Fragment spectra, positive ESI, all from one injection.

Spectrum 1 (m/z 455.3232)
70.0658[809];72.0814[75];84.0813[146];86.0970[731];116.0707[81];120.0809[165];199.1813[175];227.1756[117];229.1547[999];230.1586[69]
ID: C23H43N4O5+; most likely C23H42N4O5 as [M+H]+. No structure assigned. Estimated probability 0.99. Retention time: 198 s.
Peak formulas, by exact mass: 70.0658 = C4H8N+ | 72.0814 = C4H10N+ | 84.0813 = C5H10N+ | 86.0970 = C5H12N+ | 116.0707 = C5H10NO2+ | 120.0809 = C8H10N+ | 199.1813 = C11H23N2O+ | 227.1756 = C12H23N2O2+ | 229.1547 = C11H21N2O3+

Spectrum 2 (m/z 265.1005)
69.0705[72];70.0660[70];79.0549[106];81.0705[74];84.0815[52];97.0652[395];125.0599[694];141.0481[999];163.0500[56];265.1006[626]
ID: The ion is C13H17N2O2S+. Estimated probability 0.91. Retention time: 199 s.
Peak formulas, by exact mass: 69.0705 = C5H9+ | 70.0660 = C4H8N+ | 79.0549 = C6H7+ | 81.0705 = C6H9+ | 84.0815 = C5H10N+ | 97.0652 = C6H9O+ | 125.0599 = C7H9O2+ | 141.0481 = C6H9N2S+ | 163.0500 = C8H7N2O2+ | 265.1006 = C13H17N2O2S+ (precursor)

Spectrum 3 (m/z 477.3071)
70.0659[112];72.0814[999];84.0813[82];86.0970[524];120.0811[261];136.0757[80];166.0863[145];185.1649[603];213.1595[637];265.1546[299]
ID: C25H41N4O5+; most likely C25H40N4O5 as [M+H]+. No structure assigned. Estimated probability 0.99. Retention time: 207 s.
Candidates for C25H40N4O5 [M+H]+, with the chance of each: CCC(C)C(N)C(=O)NC(C(=O)NC(C(=O)NC(Cc1ccccc1)C(=O)O)C(C)C)C(C)C (in silico) 0.19 | CC(C)CC(N)C(=O)NC(C(=O)NC(C(=O)NC(Cc1ccccc1)C(=O)O)C(C)C)C(C)C (in silico) 0.03 | not listed 0.78
Peak formulas, by exact mass: 70.0659 = C4H8N+ | 72.0814 = C4H10N+ | 84.0813 = C5H10N+ | 86.0970 = C5H12N+ | 120.0811 = C8H10N+ | 136.0757 = C8H10NO+ | 166.0863 = C9H12NO2+ | 185.1649 = C10H21N2O+ | 213.1595 = C11H21N2O2+ | 265.1546 = C14H21N2O3+

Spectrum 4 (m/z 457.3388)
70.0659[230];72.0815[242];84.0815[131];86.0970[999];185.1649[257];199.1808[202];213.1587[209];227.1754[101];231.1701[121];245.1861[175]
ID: C23H45N4O5+; most likely C23H44N4O5 as [M+H]+. No structure assigned. Estimated probability 0.98. Retention time: 207 s.
Peak formulas, by exact mass: 70.0659 = C4H8N+ | 72.0815 = C4H10N+ | 84.0815 = C5H10N+ | 86.0970 = C5H12N+ | 185.1649 = C10H21N2O+ | 199.1808 = C11H23N2O+ | 227.1754 = C12H23N2O2+ | 231.1701 = C11H23N2O3+ | 245.1861 = C12H25N2O3+

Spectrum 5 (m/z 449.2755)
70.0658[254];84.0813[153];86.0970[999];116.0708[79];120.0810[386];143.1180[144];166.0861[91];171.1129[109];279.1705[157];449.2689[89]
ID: C23H37N4O5+; most likely C23H36N4O5 as [M+H]+. No structure assigned. Estimated probability 0.97. Retention time: 211 s.
Peak formulas, by exact mass: 70.0658 = C4H8N+ | 84.0813 = C5H10N+ | 86.0970 = C5H12N+ | 116.0708 = C5H10NO2+ | 120.0810 = C8H10N+ | 143.1180 = C7H15N2O+ | 166.0861 = C9H12NO2+ | 171.1129 = C8H15N2O2+ | 279.1705 = C15H23N2O3+

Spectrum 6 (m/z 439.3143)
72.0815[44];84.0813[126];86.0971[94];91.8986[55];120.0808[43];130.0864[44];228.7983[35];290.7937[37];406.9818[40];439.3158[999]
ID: The ion is C22H44N2NaO5+. Another ion of the same compound would help confirm this. Estimated probability 0.96. Retention time: 230 s.
Peak formulas, by exact mass: 72.0815 = C4H10N+ | 84.0813 = C5H10N+ | 86.0971 = C5H12N+ | 120.0808 = C8H10N+ | 130.0864 = C6H12NO2+ | 439.3158 = C22H44N2NaO5+ (precursor)

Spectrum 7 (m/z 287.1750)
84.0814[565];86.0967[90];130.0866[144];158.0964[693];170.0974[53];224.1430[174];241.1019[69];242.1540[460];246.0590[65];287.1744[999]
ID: Tentative composition C17H23N2O2+. Estimated probability 0.53. Retention time: 237 s.
Peak formulas, by exact mass: 84.0814 = C5H10N+ | 86.0967 = C5H12N+ | 130.0866 = C6H12NO2+ | 158.0964 = C11H12N+ | 170.0974 = C12H12N+ | 224.1430 = C16H18N+ loss of CH5NO2 | 242.1540 = C16H20NO+ loss of CH3NO | 287.1744 = C17H23N2O2+ (precursor)

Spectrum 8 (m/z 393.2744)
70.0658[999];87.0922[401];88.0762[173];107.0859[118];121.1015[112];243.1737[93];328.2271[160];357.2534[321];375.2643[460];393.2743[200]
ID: C22H37N2O4+; most likely C22H36N2O4 as [M+H]+. No structure assigned. Estimated probability 0.84. Retention time: 250 s.
Peak formulas, by exact mass: 70.0658 = C4H8N+ | 87.0922 = C4H11N2+ | 88.0762 = C4H10NO+ | 107.0859 = C8H11+ | 121.1015 = C9H13+ | 243.1737 = C17H23O+ | 328.2271 = C21H30NO2+ loss of CH7NO2 | 357.2534 = C22H33N2O2+ loss of 2 H2O | 375.2643 = C22H35N2O3+ loss of H2O | 393.2743 = C22H37N2O4+ (precursor)

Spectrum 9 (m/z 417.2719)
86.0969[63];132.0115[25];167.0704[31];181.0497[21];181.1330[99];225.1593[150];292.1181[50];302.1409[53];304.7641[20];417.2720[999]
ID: The ion is C22H38N2NaO4+. Another ion of the same compound would help confirm this. Estimated probability 0.95. Retention time: 262 s.
Peak formulas, by exact mass: 86.0969 = C5H12N+ | 167.0704 = C9H11O3+ | 181.0497 = C9H9O4+ | 181.1330 = C10H17N2O+ | 225.1593 = C12H21N2O2+ | 417.2720 = C22H38N2NaO4+ (precursor)

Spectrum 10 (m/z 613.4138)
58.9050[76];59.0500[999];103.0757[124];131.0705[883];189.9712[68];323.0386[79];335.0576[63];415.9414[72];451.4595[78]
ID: The ion is C30H61O12+. Another ion of the same compound would help confirm this. Estimated probability 0.91. Retention time: 319 s.
Peak formulas, by exact mass: 59.0500 = C3H7O+ | 103.0757 = C5H11O2+ | 131.0705 = C6H11O3+

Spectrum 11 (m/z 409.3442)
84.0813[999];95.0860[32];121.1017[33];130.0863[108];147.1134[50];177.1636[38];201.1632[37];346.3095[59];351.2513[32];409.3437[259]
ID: C24H45N2O3+; most likely C24H44N2O3 as [M+H]+. No structure assigned. Estimated probability 0.95. Retention time: 354 s.
Peak formulas, by exact mass: 84.0813 = C5H10N+ | 130.0863 = C6H12NO2+ | 147.1134 = C6H15N2O2+ | 346.3095 = C23H40NO+ loss of CH5NO2 | 409.3437 = C24H45N2O3+ (precursor)

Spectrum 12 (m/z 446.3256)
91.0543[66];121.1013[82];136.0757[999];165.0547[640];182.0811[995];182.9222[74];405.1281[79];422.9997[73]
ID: The ion is C27H44NO4+. Likely class: Carboxylic acids and derivatives. Estimated probability 1.00. Retention time: 385 s.
Peak formulas, by exact mass: 91.0543 = C7H7+ | 121.1013 = C9H13+ | 136.0757 = C8H10NO+ | 165.0547 = C9H9O3+ | 182.0811 = C9H12NO3+

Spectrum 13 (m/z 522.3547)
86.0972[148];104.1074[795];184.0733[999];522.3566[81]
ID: The ion is C26H53NO7P+. Estimated probability 1.00. Retention time: 387 s.
Peak formulas, by exact mass: 86.0972 = C5H12N+ | 104.1074 = C5H14NO+ | 184.0733 = C5H15NO4P+ | 522.3566 = C26H53NO7P+ (precursor)

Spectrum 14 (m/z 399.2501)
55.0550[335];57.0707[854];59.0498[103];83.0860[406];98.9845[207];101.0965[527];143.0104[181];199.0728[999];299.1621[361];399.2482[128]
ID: The ion is C18H40O7P+. Likely class: Organic phosphoric acids and derivatives. Estimated probability 1.00. Retention time: 392 s.
Peak formulas, by exact mass: 55.0550 = C4H7+ | 57.0707 = C4H9+ | 59.0498 = C3H7O+ | 83.0860 = C6H11+ | 98.9845 = H4O4P+ | 101.0965 = C6H13O+ | 143.0104 = C2H8O5P+ | 199.0728 = C6H16O5P+ | 299.1621 = C12H28O6P+ | 399.2482 = C18H40O7P+ (precursor)

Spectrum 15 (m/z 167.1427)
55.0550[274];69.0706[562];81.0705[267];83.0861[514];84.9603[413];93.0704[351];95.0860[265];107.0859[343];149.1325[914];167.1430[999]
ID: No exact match. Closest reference: Citronellic acid, CC(C)=CCCC(C)CC(=O)O ([M+H-H2O]+ 153.1274), shifted by +14.0157 (+CH2). That gives C11H19O+. Likely change: one more CH2 (methylated form or homolog). The link is tentative. Retention time: 417 s.
Peak formulas, by exact mass: 55.0550 = C4H7+ | 69.0706 = C5H9+ loss of C6H10O | 81.0705 = C6H9+ loss of C5H10O | 83.0861 = C6H11+ loss of C5H8O | 93.0704 = C7H9+ loss of C4H10O | 95.0860 = C7H11+ loss of C4H8O | 107.0859 = C8H11+ loss of C3H8O | 149.1325 = C11H17+ loss of H2O | 167.1430 = C11H19O+ (precursor)

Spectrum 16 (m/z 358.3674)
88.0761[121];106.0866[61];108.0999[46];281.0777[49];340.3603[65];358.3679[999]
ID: The ion is C22H48NO2+. Estimated probability 1.00. Retention time: 421 s.
Candidates, with the chance of each: behenic-acid, CCCCCCCCCCCCCCCCCCCCCC(=O)O as [M+NH4]+ 0.30 | Stearyldiethanolamine, CCCCCCCCCCCCCCCCCCN(CCO)CCO as [M+H]+ 0.15 | not listed 0.55
Peak formulas, by exact mass: 88.0761 = C4H10NO+ | 106.0866 = C4H12NO2+ | 358.3679 = C22H48NO2+ (precursor)

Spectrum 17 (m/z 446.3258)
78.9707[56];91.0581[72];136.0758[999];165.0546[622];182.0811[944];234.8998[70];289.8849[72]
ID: The ion is C27H44NO4+. Estimated probability 1.00. Retention time: 453 s.
Peak formulas, by exact mass: 136.0758 = C8H10NO+ | 165.0546 = C9H9O3+ | 182.0811 = C9H12NO3+

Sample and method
Organism: Rattus norvegicus
Acquired on: Q Exactive
Study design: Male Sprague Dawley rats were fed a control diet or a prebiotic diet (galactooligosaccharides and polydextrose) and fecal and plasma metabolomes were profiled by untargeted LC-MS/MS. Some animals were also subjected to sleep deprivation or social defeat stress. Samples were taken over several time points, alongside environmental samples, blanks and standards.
Sample metadata: strain: Sprague Dawley; method: C18 reverse phase, positive mode, Q Exactive; latitude and longitude as deposited: 42.06 N, 87.67 W; extract: methanol-water methanol-water (1:1); treatment: prebiotic diet (GOS and polydextrose); material: feces; time: time point 1
Dataset: ONR Primary - Stool and Plasma
MassIVE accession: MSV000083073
